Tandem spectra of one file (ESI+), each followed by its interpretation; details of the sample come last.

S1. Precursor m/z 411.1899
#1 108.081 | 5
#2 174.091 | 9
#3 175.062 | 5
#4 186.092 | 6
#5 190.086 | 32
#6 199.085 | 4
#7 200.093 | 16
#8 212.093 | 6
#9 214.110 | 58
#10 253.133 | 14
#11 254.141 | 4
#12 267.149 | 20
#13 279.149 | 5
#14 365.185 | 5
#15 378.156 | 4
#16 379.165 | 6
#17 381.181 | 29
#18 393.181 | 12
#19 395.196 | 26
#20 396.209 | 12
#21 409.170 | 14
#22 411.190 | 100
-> The ion is C23H27N2O5+. Estimated probability 0.95. It comes off at 1183 s.
Assigned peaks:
411.190 C23H27N2O5+ (precursor)
393.181 C23H25N2O4+
381.181 C22H25N2O4+
379.165 C22H23N2O4+
365.185 C22H25N2O3+
279.149 C18H19N2O+
267.149 C17H19N2O+
253.133 C16H17N2O+
214.110 C13H14N2O+•
200.093 C9H14NO4+
190.086 C11H12NO2+
186.092 C12H12NO+
174.091 C11H12NO+
108.081 C7H10N+

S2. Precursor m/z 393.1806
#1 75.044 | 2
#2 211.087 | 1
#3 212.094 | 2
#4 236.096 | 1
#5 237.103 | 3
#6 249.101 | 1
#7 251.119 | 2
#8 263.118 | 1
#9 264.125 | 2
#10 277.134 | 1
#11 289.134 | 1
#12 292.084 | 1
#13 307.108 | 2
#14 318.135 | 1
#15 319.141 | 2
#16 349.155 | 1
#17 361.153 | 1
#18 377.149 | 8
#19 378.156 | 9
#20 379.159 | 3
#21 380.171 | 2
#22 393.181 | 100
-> The ion is C23H25N2O4+. Estimated probability 0.91. It comes off at 1185 s.
Assigned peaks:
393.181 C23H25N2O4+ (precursor)
380.171 C22H24N2O4+•
378.156 C22H22N2O4+•
377.149 C22H21N2O4+
361.153 C22H21N2O3+
349.155 C21H21N2O3+
307.108 C18H15N2O3+
289.134 C19H17N2O+
277.134 C18H17N2O+
264.125 C17H16N2O+•
263.118 C17H15N2O+
251.119 C16H15N2O+
249.101 C16H13N2O+
237.103 C15H13N2O+
212.094 C13H12N2O+•
211.087 C13H11N2O+
75.044 C3H7O2+

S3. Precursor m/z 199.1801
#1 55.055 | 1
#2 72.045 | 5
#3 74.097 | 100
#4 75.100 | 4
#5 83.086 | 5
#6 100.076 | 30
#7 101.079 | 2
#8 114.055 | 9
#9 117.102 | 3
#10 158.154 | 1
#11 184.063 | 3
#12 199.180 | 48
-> C11H23N2O+; most likely C11H22N2O as [M+H]+. No structure assigned. Likely class: Organic carbonic acids and derivatives. Estimated probability 0.95. It comes off at 1185 s.
Assigned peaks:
199.180 C11H23N2O+ (precursor)
100.076 C5H10NO+
83.086 C6H11+
74.097 C4H12N+
72.045 C3H6NO+
Structure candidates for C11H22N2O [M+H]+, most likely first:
3-cyclohexyl-1,1-diethylurea, CCN(CC)C(=O)NC1CCCCC1: 0.20
not listed: 0.80

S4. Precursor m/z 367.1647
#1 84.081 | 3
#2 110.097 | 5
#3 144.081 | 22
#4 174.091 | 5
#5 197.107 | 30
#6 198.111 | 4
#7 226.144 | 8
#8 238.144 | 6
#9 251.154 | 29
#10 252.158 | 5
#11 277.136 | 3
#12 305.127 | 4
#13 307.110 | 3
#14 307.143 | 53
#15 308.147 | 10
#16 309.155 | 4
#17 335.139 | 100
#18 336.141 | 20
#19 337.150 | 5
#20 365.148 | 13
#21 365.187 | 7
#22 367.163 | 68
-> The ion is C21H23N2O4+. Possibly formed in the source. Estimated probability 0.94. It comes off at 1185 s.
Assigned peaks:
367.163 C21H23N2O4+ (precursor)
335.139 C20H19N2O3+
307.143 C19H19N2O2+
305.127 C19H17N2O2+
251.154 C17H19N2+
197.107 C13H13N2+
174.091 C11H12NO+
144.081 C10H10N+
110.097 C7H12N+

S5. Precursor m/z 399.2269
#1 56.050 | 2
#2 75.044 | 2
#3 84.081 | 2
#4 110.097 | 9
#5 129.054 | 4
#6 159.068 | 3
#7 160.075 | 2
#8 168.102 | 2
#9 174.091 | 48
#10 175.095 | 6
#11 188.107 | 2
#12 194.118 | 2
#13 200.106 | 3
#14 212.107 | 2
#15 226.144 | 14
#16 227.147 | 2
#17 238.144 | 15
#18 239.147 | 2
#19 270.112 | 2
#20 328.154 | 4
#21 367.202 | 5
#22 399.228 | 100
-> Level 2: Mitragynine | C23H30N2O4 | [M+H]+ | CCC1CN2CCc3c([nH]c4cccc(OC)c34)C2CC1C(=COC)C(=O)OC. It comes off at 1186 s.
Assigned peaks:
399.228 C23H31N2O4+ (precursor)
367.202 C22H27N2O3+
328.154 C19H22NO4+
270.112 C16H16NO3+
238.144 C13H20NO3+
226.144 C12H20NO3+
212.107 C14H14NO+
200.106 C13H14NO+
194.118 C11H16NO2+
188.107 C12H14NO+
174.091 C11H12NO+
168.102 C9H14NO2+
160.075 C10H10NO+
129.054 C6H9O3+
110.097 C7H12N+
75.044 C3H7O2+

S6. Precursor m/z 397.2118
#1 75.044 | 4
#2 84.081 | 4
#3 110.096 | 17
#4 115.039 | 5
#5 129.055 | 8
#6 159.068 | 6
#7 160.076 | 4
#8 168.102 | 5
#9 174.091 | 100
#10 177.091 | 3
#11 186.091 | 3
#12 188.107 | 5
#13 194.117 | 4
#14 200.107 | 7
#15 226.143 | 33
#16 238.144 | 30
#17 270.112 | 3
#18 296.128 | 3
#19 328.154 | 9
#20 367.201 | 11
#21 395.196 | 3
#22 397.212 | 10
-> C23H29N2O4+; most likely C23H28N2O4 as [M+H]+. No structure assigned. Estimated probability 0.91. It comes off at 1186 s.
Assigned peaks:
397.212 C23H29N2O4+ (precursor)
367.201 C22H27N2O3+
328.154 C19H22NO4+
238.144 C13H20NO3+
226.143 C12H20NO3+
200.107 C13H14NO+
188.107 C12H14NO+
174.091 C11H12NO+
168.102 C9H14NO2+
129.055 C6H9O3+
115.039 C5H7O3+
110.096 C7H12N+
84.081 C5H10N+
75.044 C3H7O2+
Structure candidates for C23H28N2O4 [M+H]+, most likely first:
Paynantheine, C=CC1CN2CCc3c([nH]c4cccc(OC)c34)C2CC1C(=COC)C(=O)OC: 0.31
not listed: 0.69

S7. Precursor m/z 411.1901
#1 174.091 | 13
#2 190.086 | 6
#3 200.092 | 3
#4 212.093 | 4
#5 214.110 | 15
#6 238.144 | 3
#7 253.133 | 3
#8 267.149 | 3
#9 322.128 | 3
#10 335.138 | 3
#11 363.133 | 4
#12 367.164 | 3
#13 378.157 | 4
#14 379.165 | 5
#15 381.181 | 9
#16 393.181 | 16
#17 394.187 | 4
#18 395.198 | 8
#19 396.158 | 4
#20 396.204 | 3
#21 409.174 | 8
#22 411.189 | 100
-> The ion is C23H27N2O5+. Estimated probability 0.95. It comes off at 1187 s.
Assigned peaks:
411.189 C23H27N2O5+ (precursor)
393.181 C23H25N2O4+
381.181 C22H25N2O4+
379.165 C22H23N2O4+
378.157 C22H22N2O4+•
367.164 C21H23N2O4+
363.133 C21H19N2O4+
335.138 C20H19N2O3+
267.149 C17H19N2O+
253.133 C16H17N2O+
238.144 C13H20NO3+
214.110 C13H14N2O+•
200.092 C9H14NO4+
190.086 C11H12NO2+
174.091 C11H12NO+

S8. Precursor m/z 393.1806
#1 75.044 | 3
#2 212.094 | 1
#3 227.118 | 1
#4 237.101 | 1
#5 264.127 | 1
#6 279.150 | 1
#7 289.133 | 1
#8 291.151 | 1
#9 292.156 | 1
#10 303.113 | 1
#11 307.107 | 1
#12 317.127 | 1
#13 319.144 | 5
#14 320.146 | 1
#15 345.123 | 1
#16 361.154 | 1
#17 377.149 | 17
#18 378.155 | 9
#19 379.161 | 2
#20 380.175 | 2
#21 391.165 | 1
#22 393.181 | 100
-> The ion is C23H25N2O4+. Estimated probability 0.91. It comes off at 1189 s.
Assigned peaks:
393.181 C23H25N2O4+ (precursor)
380.175 C22H24N2O4+•
377.149 C22H21N2O4+
361.154 C22H21N2O3+
345.123 C21H17N2O3+
319.144 C20H19N2O2+
317.127 C20H17N2O2+
307.107 C18H15N2O3+
303.113 C19H15N2O2+
291.151 C19H19N2O+
289.133 C19H17N2O+
279.150 C18H19N2O+
237.101 C15H13N2O+
75.044 C3H7O2+

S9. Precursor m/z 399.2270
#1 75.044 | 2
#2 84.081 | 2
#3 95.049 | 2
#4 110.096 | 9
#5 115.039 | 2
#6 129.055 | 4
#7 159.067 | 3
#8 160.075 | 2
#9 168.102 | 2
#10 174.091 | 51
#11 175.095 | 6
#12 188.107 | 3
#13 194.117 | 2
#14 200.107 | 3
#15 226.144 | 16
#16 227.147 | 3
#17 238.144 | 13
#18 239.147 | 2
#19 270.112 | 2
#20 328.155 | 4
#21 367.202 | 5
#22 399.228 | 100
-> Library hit: Mitragynine; C23H30N2O4; [M+H]+; CCC1CN2CCc3c([nH]c4cccc(OC)c34)C2CC1C(=COC)C(=O)OC. It comes off at 1190 s.
Assigned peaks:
399.228 C23H31N2O4+ (precursor)
367.202 C22H27N2O3+
328.155 C19H22NO4+
270.112 C16H16NO3+
238.144 C13H20NO3+
226.144 C12H20NO3+
200.107 C13H14NO+
194.117 C11H16NO2+
188.107 C12H14NO+
174.091 C11H12NO+
168.102 C9H14NO2+
160.075 C10H10NO+
129.055 C6H9O3+
110.096 C7H12N+
84.081 C5H10N+ tetrahydropyridinium (piperidine type)

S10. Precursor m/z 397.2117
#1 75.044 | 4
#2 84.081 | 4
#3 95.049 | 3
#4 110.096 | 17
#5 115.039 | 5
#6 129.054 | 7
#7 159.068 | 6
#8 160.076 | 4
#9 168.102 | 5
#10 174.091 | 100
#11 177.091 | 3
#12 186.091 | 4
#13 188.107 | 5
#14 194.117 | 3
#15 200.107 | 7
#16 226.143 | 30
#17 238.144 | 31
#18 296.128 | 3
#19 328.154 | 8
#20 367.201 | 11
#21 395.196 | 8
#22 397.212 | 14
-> C23H29N2O4+; most likely C23H28N2O4 as [M+H]+. No structure assigned. Estimated probability 0.92. It comes off at 1190 s.
Assigned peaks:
397.212 C23H29N2O4+ (precursor)
367.201 C22H27N2O3+
328.154 C19H22NO4+
238.144 C13H20NO3+
226.143 C12H20NO3+
200.107 C13H14NO+
188.107 C12H14NO+
174.091 C11H12NO+
168.102 C9H14NO2+
129.054 C6H9O3+
115.039 C5H7O3+
110.096 C7H12N+
75.044 C3H7O2+
Structure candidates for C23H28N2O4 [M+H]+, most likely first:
Paynantheine, C=CC1CN2CCc3c([nH]c4cccc(OC)c34)C2CC1C(=COC)C(=O)OC: 0.31
not listed: 0.69

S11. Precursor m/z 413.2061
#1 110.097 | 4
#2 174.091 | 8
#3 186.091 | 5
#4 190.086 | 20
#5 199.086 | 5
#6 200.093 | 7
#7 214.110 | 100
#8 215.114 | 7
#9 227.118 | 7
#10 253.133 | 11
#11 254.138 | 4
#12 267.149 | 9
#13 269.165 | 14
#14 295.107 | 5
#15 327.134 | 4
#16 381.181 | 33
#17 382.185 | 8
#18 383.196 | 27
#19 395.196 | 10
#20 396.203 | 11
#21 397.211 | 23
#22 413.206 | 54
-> C23H29N2O5+; most likely C23H28N2O5 as [M+H]+. No structure assigned. Estimated probability 0.96. It comes off at 1190 s.
Assigned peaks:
413.206 C23H29N2O5+ (precursor)
396.203 C23H28N2O4+•
395.196 C23H27N2O4+
383.196 C22H27N2O4+
381.181 C22H25N2O4+
327.134 C18H19N2O4+
295.107 C17H15N2O3+
269.165 C17H21N2O+
267.149 C17H19N2O+
253.133 C16H17N2O+
227.118 C14H15N2O+
214.110 C13H14N2O+•
199.086 C12H11N2O+
190.086 C11H12NO2+
186.091 C12H12NO+
174.091 C11H12NO+
110.097 C7H12N+

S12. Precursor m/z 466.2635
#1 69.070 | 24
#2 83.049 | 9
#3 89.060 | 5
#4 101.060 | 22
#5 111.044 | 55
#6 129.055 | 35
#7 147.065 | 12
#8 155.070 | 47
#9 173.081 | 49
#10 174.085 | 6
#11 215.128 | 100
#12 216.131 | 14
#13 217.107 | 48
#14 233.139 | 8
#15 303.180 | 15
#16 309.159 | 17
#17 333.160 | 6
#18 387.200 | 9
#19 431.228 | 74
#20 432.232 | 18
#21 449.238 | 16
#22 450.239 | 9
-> C21H40NO10+; most likely C21H36O10 as [M+NH4]+. No structure assigned. Estimated probability 0.96. It comes off at 1191 s.
Assigned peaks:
449.238 C21H37O10+
431.228 C21H35O9+
387.200 C19H31O8+
303.180 C15H27O6+
233.139 C11H21O5+
217.107 C10H17O5+
215.128 C11H19O4+
173.081 C8H13O4+
155.070 C8H11O3+
147.065 C6H11O4+
129.055 C6H9O3+
111.044 C6H7O2+
101.060 C5H9O2+
89.060 C4H9O2+
83.049 C5H7O+
69.070 C5H9+

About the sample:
Source: Mitragyna speciosa
Instrument: Q Exactive Plus
Strain: red vein
Material: leaf
Method: positive mode, Q Exactive Plus
Title: Mitragyna speciosa alkaloid fraction from MeOH crude extract
